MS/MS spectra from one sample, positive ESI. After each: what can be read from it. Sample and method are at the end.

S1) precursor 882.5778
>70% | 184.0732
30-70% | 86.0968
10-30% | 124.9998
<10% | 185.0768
Not annotated. Eluted at 3.8 min.

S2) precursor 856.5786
>70% | 184.0732
30-70% | 86.0969 [C5H12N+]
10-30% | 67.0548 [C5H7+], 124.9999 [C2H6O4P+], 146.9817, 673.5152
<10% | 60.0814 [C3H10N+], 71.0735, 79.0547 [C6H7+], 81.0704 [C6H9+], 91.0546 [C7H7+], 93.0702 [C7H9+], 95.0859 [C7H11+], 797.5075
[M+H]+ of PC 42:9, C50H82NO8P. Eluted at 4.2 min.

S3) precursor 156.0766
>70% | 67.0548 [C5H7+ loss of CH3N3O2], 69.0453 [C3H5N2+ loss of C3H5NO2], 95.0859, 98.0477, 110.0716 [C5H8N3+ loss of CH2O2], 112.0872 [C5H10N3+ loss of CO2], 114.0664 [C4H8N3O+ loss of C2H2O], 139.0743 [C6H9N3O+•]
30-70% | 55.0549 [C4H7+], 69.0705 [C5H9+ loss of CHN3O2], 70.0657 [C4H8N+ loss of C2H2N2O2], 72.0449 [C3H6NO+ loss of C3H4N2O], 97.0651, 154.0973
Ion formula C6H10N3O2+; adduct and structure open. Eluted at 4.3 min.
Structure candidates for C6H9N3O2 [M+H]+, most likely first: histidine, NC(Cc1c[nH]cn1)C(=O)O 12%; other 88%

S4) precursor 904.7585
>70% | 67.0549 [C5H7+], 81.0704 [C6H9+], 95.0859 [C7H11+]
30-70% | 69.0705 [C5H9+], 71.0861 [C5H11+], 79.0548 [C6H7+], 83.0860 [C6H11+], 93.0703 [C7H9+], 109.1014 [C8H13+], 293.2106 [C18H29O3+], 575.5032 [C37H67O4+]
10-30% | 91.0543 [C7H7+], 576.5062, 613.4813
Ion formula probably C55H102NO8+. Eluted at 5.3 min.

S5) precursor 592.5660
>70% | 262.2526 [C18H32N+], 264.2682 [C18H34N+]
30-70% | 82.0656 [C5H8N+]
10-30% | 55.0550 [C4H7+], 56.0502 [C3H6N+], 67.0549 [C5H7+], 79.0548 [C6H7+], 81.0704 [C6H9+], 95.0859 [C7H11+], 184.0733, 250.2530 [C17H32N+], 263.2556, 265.2715, 280.2633 [C18H34NO+]
Lipid: Cer 38:2;O2 (C38H73NO3, [M+H]+). Eluted at 4.7 min.

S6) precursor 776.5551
>70% | 184.0733
10-30% | 86.0969 [C5H12N+], 124.9999 [C2H6O4P+], 385.2733
<10% | 60.0815 [C3H10N+], 67.0548 [C5H7+], 79.0548 [C6H7+], 81.0704 [C6H9+], 91.0546 [C7H7+], 93.0703 [C7H9+], 185.0770, 386.2762, 392.2922 [C20H43NO4P+]
Ion formula C45H79NO7P+; adduct and structure open. Class: Glycerophospholipids. Eluted at 5.6 min.

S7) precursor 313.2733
>70% | 91.0546 [C7H7+]
30-70% | 57.0706 [C4H9+], 71.0862 [C5H11+], 81.0705 [C6H9+], 84.9601, 95.0860 [C7H11+], 174.9000, 313.2727 [C19H37O3+ (precursor)]
10-30% | 55.0550 [C4H7+], 67.0549 [C5H7+], 69.0705 [C5H9+], 97.1015 [C7H13+], 109.1015 [C8H13+], 248.9000
Ion formula C19H37O3+; adduct and structure open. Eluted at 6.9 min.

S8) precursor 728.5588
>70% | 184.0733
30-70% | 67.0548 [C5H7+], 81.0703 [C6H9+], 86.0969 [C5H12N+], 337.2732 [C21H37O3+]
10-30% | 55.0550 [C4H7+], 69.0705 [C5H9+], 79.0547 [C6H7+], 93.0702 [C7H9+], 95.0859 [C7H11+], 125.0000 [C2H6O4P+], 338.2777, 339.2881, 392.2901
Ion formula C41H79NO7P+; adduct and structure open. Class: Glycerophospholipids. Eluted at 4.1 min.

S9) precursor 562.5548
>70% | 264.2680
30-70% | 82.0655 [C5H8N+], 250.2524
10-30% | 67.0547 [C5H7+], 81.0704 [C6H9+], 251.2558, 265.2716, 282.2785, 562.5565 [C37H72NO2+ (precursor)]
<10% | 56.0501 [C3H6N+], 79.0547 [C6H7+], 93.0702 [C7H9+], 96.0810 [C6H10N+], 252.2682 [C17H34N+]
Cer 37:1;O2, C37H73NO3, [M+H-H2O]+; ceramide by its class-specific fragments. Eluted at 4.3 min.

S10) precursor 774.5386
>70% | 184.0733
30-70% | 86.0969 [C5H12N+]
10-30% | 67.0549 [C5H7+], 91.0546 [C7H7+], 124.9999 [C2H6O4P+], 385.2732
<10% | 60.0815 [C3H10N+], 79.0548 [C6H7+], 81.0704 [C6H9+], 93.0703 [C7H9+], 95.0859 [C7H11+], 105.0701 [C8H9+], 185.0771, 390.2765 [C20H41NO4P+]
The ion is best explained as C45H77NO7P+. Eluted at 3.8 min.

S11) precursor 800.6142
>70% | 184.0732
10-30% | 86.0968 [C5H12N+], 124.9998 [C2H6O4P+]
<10% | 60.0814 [C3H10N+], 185.0767
Ion formula C45H87NO8P+; adduct and structure open. Class: Glycerophospholipids. Eluted at 4.3 min.

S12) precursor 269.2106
>70% | 81.0704 [C6H9+], 84.9601, 95.0859 [C7H11+]
30-70% | 55.0550 [C4H7+], 57.0706 [C4H9+], 67.0549 [C5H7+], 69.0704 [C5H9+], 71.0861 [C5H11+], 79.0547 [C6H7+], 93.0703 [C7H9+], 136.0616, 216.8905, 244.8854, 251.2000
Ion formula C16H29O3+; adduct and structure open. Eluted at 6.2 min.

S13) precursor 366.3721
>70% | 69.0705 [C5H9+], 366.3724 [C24H48NO+ (precursor)]
30-70% | 55.0550 [C4H7+], 57.0706 [C4H9+], 71.0862 [C5H11+], 81.0704 [C6H9+], 83.0860 [C6H11+], 95.0859 [C7H11+], 97.1016 [C7H13+], 184.0733
10-30% | 67.0548 [C5H7+], 93.0703 [C7H9+], 109.1014 [C8H13+], 349.3456
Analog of FA 18:1 amide; mass difference +84.0939, +C6H12. Ion C24H48NO+, neutral C24H47NO. Likely change: C6H12 more (longer chain). Treat the relationship as a lead only. Eluted at 3.6 min.

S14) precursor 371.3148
>70% | 101.0600 [C5H9O2+], 111.0443 [C6H7O2+], 129.0547 [C6H9O3+]
30-70% | 57.0706 [C4H9+], 71.0861 [C5H11+], 147.0651 [C6H11O4+]
10-30% | 55.0550 [C4H7+], 83.0496 [C5H7O+], 184.0734
<10% | 81.0705, 86.0968, 125.0000, 264.2682, 369.4269
Tentative: Di(2-ethylhexyl) adipate (C22H42O4, [M+H]+), CCCCC(CC)COC(=O)CCCCC(=O)OCC(CC)CCCC, or a close isomer. Compound class: Fatty Acyls. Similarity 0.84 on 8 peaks. Eluted at 3.5 min.

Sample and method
Species: Mus musculus
MS platform: Q Exactive
Sample: method: C8 column, positive mode, Q Exactive; material: heart slices; extract: dichloromethane-methanol (3:1)
Dataset: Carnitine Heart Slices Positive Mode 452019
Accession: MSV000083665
